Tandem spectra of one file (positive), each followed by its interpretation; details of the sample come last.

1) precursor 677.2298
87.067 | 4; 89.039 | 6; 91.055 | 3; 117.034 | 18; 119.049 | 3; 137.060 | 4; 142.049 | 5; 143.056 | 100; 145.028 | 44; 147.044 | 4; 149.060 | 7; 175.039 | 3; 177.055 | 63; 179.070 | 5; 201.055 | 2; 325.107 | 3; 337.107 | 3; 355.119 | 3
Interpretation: No confident match or formula. CE 27.5.

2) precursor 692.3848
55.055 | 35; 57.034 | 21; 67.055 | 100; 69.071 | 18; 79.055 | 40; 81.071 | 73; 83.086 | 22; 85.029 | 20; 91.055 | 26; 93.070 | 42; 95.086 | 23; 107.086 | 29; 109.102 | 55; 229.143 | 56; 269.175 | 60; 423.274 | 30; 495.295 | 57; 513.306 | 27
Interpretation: Ion C33H58NO14+, likely [M+NH4]+ of C33H54O14; structure open. Estimated probability 0.95. CE 27.5.
Assigned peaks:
513.306: C27H45O9+
495.295: C27H43O8+
423.274: C24H39O6+
269.175: C15H25O4+
229.143: C12H21O4+
109.102: C8H13+
107.086: C8H11+
95.086: C7H11+
93.070: C7H9+
91.055: C7H7+
85.029: C4H5O2+
83.086: C6H11+
81.071: C6H9+
79.055: C6H7+
69.071: C5H9+
67.055: C5H7+
57.034: C3H5O+
55.055: C4H7+

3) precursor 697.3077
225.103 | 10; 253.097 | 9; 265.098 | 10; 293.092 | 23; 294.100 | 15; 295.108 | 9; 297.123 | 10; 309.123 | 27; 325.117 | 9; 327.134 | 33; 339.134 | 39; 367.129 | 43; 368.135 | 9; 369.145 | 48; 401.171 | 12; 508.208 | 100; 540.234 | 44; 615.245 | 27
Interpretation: No annotation. CE 27.5.

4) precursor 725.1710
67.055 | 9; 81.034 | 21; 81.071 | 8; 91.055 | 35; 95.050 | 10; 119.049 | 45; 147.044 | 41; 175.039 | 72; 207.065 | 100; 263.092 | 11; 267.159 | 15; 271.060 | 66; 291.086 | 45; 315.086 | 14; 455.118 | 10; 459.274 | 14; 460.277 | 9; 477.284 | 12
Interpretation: Formula only (level 4): C35H32O17, [M+H]+. CE 27.5.
Assigned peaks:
455.118: C20H23O12+
315.086: C17H15O6+
291.086: C15H15O6+
271.060: C15H11O5+
267.159: C15H23O4+
263.092: C14H15O5+
207.065: C11H11O4+
175.039: C10H7O3+
147.044: C9H7O2+
119.049: C8H7O+
95.050: C6H7O+
91.055: C7H7+
81.071: C6H9+
81.034: C5H5O+
67.055: C5H7+

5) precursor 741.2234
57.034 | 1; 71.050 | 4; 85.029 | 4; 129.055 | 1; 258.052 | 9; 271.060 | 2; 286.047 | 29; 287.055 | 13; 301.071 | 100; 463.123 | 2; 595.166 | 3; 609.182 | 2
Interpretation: Composition C33H41O19+; not identified further. Estimated probability 1.00. CE 27.5.
Assigned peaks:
301.071: C16H13O6+
287.055: C15H11O6+
286.047: C15H10O6+•
85.029: C4H5O2+

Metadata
Organism listed for the study: Wisteria sinensis
Acquired on: Q Exactive
Title: Reference metabolome of Wisteria sinensis, several tissues, redundant spectra removed
